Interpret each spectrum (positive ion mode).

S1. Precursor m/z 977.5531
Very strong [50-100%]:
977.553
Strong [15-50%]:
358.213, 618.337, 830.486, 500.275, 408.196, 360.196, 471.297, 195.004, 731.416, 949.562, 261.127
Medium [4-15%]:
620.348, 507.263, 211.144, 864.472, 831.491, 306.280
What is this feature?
Ion formula C51H77N8O9S+; adduct and structure open. Estimated probability 0.96. tR 6.1 min.
Peak assignments: 977.553: precursor; 949.562: C50H77N8O8S+ (CO lost); 864.472: C45H66N7O8S+; 618.337: C36H48N3O4S+; 306.280: C20H36NO+; 211.144: C11H19N2O2+

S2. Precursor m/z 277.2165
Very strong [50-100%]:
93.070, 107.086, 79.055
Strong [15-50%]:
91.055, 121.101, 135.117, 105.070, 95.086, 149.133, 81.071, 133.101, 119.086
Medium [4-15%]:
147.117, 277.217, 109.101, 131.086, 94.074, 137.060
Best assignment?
Ion formula C18H29O2+; adduct and structure open. Likely class: Fatty Acyls. Estimated probability 1.00. tR 6.1 min.
Peak assignments: 277.217: precursor; 149.133: C11H17+; 147.117: C11H15+; 137.060: C8H9O2+; 135.117: C10H15+; 133.101: C10H13+; 131.086: C10H11+; 121.101: C9H13+; 119.086: C9H11+; 109.101: C8H13+; 107.086: C8H11+; 105.070: C8H9+; 95.086: C7H11+; 93.070: C7H9+; 91.055: C7H7+; 81.071: C6H9+; 79.055: C6H7+

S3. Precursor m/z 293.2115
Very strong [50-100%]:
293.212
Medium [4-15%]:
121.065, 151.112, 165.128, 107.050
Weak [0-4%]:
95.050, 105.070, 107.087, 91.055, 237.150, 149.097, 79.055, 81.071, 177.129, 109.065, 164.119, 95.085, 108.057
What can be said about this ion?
Ion formula C18H29O3+; adduct and structure open. Estimated probability 1.00. tR 6.1 min.
Peak assignments: 293.212: precursor; 237.150: C14H21O3+ (C4H8 lost); 177.129: C12H17O+; 165.128: C11H17O+; 164.119: C11H16O+•; 151.112: C10H15O+; 149.097: C10H13O+; 121.065: C8H9O+; 109.065: C7H9O+; 108.057: C7H8O+•; 107.050: C7H7O+; 105.070: C8H9+; 95.085: C7H11+; 95.050: C6H7O+; 91.055: C7H7+; 79.055: C6H7+

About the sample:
Species named by the depositors: Rhinoceros
Acquired on: maXis
Preparation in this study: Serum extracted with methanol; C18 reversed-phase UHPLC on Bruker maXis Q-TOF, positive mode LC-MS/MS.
Dataset: SD Zoo - Rhino serum - 2020
Accession: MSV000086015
